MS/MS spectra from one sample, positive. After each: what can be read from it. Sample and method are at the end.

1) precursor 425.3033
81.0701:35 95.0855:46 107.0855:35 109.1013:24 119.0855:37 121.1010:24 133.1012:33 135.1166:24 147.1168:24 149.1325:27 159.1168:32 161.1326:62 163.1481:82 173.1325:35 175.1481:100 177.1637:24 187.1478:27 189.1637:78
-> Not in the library, but it fragments like 3-Hydroxy-11-ursen-28,13-olide (CC1CCC23CCC4(C)C5(C)CCC6C(C)(C)C(O)CCC6(C)C5C=CC4(OC2=O)C3C1C) offset by -30.0470 = -C2H6. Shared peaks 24, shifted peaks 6. Likely C28H40O3, observed as [M+H]+. The link is tentative. Observed at 4.7 min.
Peaks:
81.0701 = C6H9+
95.0855 = C7H11+
107.0855 = C8H11+
109.1013 = C8H13+
119.0855 = C9H11+
133.1012 = C10H13+
135.1166 = C10H15+
147.1168 = C11H15+
149.1325 = C11H17+
159.1168 = C12H15+
161.1326 = C12H17+
163.1481 = C12H19+
173.1325 = C13H17+
175.1481 = C13H19+
177.1637 = C13H21+
187.1478 = C14H19+
189.1637 = C14H21+

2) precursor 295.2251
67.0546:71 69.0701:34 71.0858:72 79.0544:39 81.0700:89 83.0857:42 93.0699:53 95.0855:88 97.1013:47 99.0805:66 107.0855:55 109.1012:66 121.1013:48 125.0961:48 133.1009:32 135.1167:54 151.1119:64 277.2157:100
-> The ion is C18H31O3+. (p = 1.00). Observed at 4.7 min.
Peaks:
67.0546 = C5H7+
69.0701 = C5H9+
71.0858 = C5H11+
79.0544 = C6H7+
81.0700 = C6H9+
83.0857 = C6H11+
93.0699 = C7H9+
95.0855 = C7H11+
97.1013 = C7H13+
99.0805 = C6H11O+
107.0855 = C8H11+
109.1012 = C8H13+
125.0961 = C8H13O+
133.1009 = C10H13+
135.1167 = C10H15+
151.1119 = C10H15O+
277.2157 = C18H29O2+

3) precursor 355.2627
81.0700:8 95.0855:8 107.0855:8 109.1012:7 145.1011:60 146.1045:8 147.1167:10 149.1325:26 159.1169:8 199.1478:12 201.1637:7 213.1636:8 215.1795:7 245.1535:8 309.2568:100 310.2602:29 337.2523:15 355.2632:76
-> The ion is C24H35O2+. May be an in-source fragment. (p = 1.00). Observed at 4.7 min.
Peaks:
81.0700 = C6H9+
95.0855 = C7H11+
107.0855 = C8H11+
109.1012 = C8H13+
145.1011 = C11H13+
147.1167 = C11H15+
149.1325 = C11H17+
159.1169 = C12H15+
199.1478 = C15H19+
201.1637 = C15H21+
213.1636 = C16H21+
215.1795 = C16H23+
245.1535 = C16H21O2+
309.2568 = C23H33+
337.2523 = C24H33O+
355.2632 = precursor

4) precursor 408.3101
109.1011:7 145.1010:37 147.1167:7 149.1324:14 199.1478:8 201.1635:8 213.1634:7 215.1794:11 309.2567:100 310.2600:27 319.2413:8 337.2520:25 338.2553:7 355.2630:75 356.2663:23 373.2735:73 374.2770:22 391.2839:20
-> Formula C24H38O4, ion [M+NH4]+. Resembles 12-Ketolithocholic acid (CC(CCC(=O)O)C1CCC2C3CCC4CC(O)CCC4(C)C3CC(=O)C12C) but not peak for peak; possibly an isomer. Observed at 4.7 min.
Peaks:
109.1011 = C8H13+
145.1010 = C11H13+
147.1167 = C11H15+
149.1324 = C11H17+
199.1478 = C15H19+
201.1635 = C15H21+
213.1634 = C16H21+
215.1794 = C16H23+
309.2567 = C23H33+
337.2520 = C24H33O+
355.2630 = C24H35O2+
373.2735 = C24H37O3+
391.2839 = C24H39O4+

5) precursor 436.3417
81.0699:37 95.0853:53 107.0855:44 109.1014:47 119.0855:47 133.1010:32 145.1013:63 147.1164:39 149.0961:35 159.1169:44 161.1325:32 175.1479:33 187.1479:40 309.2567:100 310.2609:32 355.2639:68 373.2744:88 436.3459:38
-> The ion is C26H46NO4+. (p = 0.91). Observed at 4.7 min.
Peaks:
81.0699 = C6H9+
95.0853 = C7H11+
107.0855 = C8H11+
109.1014 = C8H13+
119.0855 = C9H11+
133.1010 = C10H13+
145.1013 = C11H13+
147.1164 = C11H15+
149.0961 = C10H13O+
159.1169 = C12H15+
161.1325 = C12H17+
175.1479 = C13H19+
187.1479 = C14H19+
309.2567 = C23H33+
355.2639 = C24H35O2+
373.2744 = C24H37O3+
436.3459 = precursor

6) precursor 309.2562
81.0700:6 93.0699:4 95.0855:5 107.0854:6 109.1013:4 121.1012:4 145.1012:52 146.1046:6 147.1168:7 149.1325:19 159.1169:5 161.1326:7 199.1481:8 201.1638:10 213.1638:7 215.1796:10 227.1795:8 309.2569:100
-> The ion is C23H33+. May be an in-source fragment. (p = 0.93). Observed at 4.7 min.
Peaks:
81.0700 = C6H9+
93.0699 = C7H9+
95.0855 = C7H11+
107.0854 = C8H11+
109.1013 = C8H13+
145.1012 = C11H13+
147.1168 = C11H15+
149.1325 = C11H17+
159.1169 = C12H15+
161.1326 = C12H17+
199.1481 = C15H19+
201.1638 = C15H21+
213.1638 = C16H21+
215.1796 = C16H23+
227.1795 = C17H23+
309.2569 = precursor

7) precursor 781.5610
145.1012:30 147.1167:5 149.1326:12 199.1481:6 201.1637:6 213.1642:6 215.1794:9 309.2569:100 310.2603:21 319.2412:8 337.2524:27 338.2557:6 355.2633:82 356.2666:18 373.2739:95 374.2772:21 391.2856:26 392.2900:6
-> The ion is C48H77O8+. Likely class: Steroids and steroid derivatives. (p = 1.00). Observed at 4.7 min.
Peaks:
145.1012 = C11H13+
147.1167 = C11H15+
149.1326 = C11H17+
199.1481 = C15H19+
201.1637 = C15H21+
213.1642 = C16H21+
215.1794 = C16H23+
309.2569 = C23H33+
319.2412 = C24H31+
337.2524 = C24H33O+
355.2633 = C24H35O2+
373.2739 = C24H37O3+
391.2856 = C24H39O4+

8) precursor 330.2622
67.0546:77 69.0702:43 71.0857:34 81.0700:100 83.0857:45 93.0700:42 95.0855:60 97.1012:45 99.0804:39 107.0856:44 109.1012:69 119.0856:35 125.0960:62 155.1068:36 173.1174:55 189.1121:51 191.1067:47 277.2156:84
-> The ion is C18H36NO4+. This ion alone may not settle the call. (p = 0.93). Observed at 4.8 min.
Peaks:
67.0546 = C5H7+
69.0702 = C5H9+
71.0857 = C5H11+
81.0700 = C6H9+
83.0857 = C6H11+
93.0700 = C7H9+
95.0855 = C7H11+
97.1012 = C7H13+
99.0804 = C6H11O+
107.0856 = C8H11+
109.1012 = C8H13+
119.0856 = C9H11+
125.0960 = C8H13O+
155.1068 = C9H15O2+
173.1174 = C9H17O3+
189.1121 = C9H17O4+
277.2156 = C18H29O2+

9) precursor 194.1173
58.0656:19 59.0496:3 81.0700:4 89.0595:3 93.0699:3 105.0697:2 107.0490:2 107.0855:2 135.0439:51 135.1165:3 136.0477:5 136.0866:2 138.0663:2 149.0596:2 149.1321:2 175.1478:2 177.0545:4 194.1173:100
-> The ion is C11H16NO2+. (p = 1.00). Observed at 4.8 min.
Candidates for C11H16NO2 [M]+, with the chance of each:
(4-carboxyphenyl)methyl-trimethylazanium, C[N+](C)(C)Cc1ccc(C(=O)O)cc1, p=0.15
not listed, p=0.85
Peaks:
58.0656 = C3H8N+
59.0496 = C3H7O+
81.0700 = C6H9+
93.0699 = C7H9+
107.0855 = C8H11+
135.0439 = C8H7O2+
135.1165 = C10H15+
149.0596 = C9H9O2+
194.1173 = precursor

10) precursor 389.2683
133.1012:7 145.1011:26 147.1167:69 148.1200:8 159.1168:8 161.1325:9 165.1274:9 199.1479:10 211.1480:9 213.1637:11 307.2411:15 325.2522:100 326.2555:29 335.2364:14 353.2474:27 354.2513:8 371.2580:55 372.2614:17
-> The ion is C24H37O4+. Likely class: Steroids and steroid derivatives. (p = 1.00). Observed at 4.8 min.
Peaks:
133.1012 = C10H13+
145.1011 = C11H13+
147.1167 = C11H15+
159.1168 = C12H15+
161.1325 = C12H17+
165.1274 = C11H17O+
199.1479 = C15H19+
211.1480 = C16H19+
213.1637 = C16H21+
307.2411 = C23H31+
325.2522 = C23H33O+
335.2364 = C24H31O+
353.2474 = C24H33O2+
371.2580 = C24H35O3+

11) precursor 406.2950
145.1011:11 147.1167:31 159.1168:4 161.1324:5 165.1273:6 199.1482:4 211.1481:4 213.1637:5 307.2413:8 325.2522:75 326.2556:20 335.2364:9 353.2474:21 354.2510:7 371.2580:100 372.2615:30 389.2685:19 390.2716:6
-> C24H40NO4+; most likely C24H36O4 as [M+NH4]+. No structure assigned. Likely class: Steroids and steroid derivatives. (p = 0.98). Observed at 4.8 min.
Candidates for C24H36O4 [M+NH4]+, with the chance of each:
3,12-Diketocholanic acid, CC(CCC(=O)O)C1CCC2C3CCC4CC(=O)CCC4(C)C3CC(=O)C12C, p=0.45
3,7-Diketocholanic acid, CC(CCC(=O)O)C1CCC2C3C(=O)CC4CC(=O)CCC4(C)C3CCC12C, p=0.07
not listed, p=0.48
Peaks:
145.1011 = C11H13+
147.1167 = C11H15+
161.1324 = C12H17+
165.1273 = C11H17O+
199.1482 = C15H19+
213.1637 = C16H21+
307.2413 = C23H31+
325.2522 = C23H33O+
335.2364 = C24H31O+
353.2474 = C24H33O2+
371.2580 = C24H35O3+
389.2685 = C24H37O4+

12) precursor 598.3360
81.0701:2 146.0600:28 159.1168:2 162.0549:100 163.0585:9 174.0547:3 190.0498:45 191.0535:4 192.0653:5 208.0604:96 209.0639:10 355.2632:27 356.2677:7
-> Not annotated. Observed at 4.8 min.

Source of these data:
Species: Mus musculus
Instrument: Q Exactive
Preparation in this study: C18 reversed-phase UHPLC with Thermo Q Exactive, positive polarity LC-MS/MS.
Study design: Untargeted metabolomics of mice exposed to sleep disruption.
Treatment: sleep disruption (group not specified)
Strain: C57BL/6N
Method: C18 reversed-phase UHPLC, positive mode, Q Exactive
Study: ONR MouseStudy
Repository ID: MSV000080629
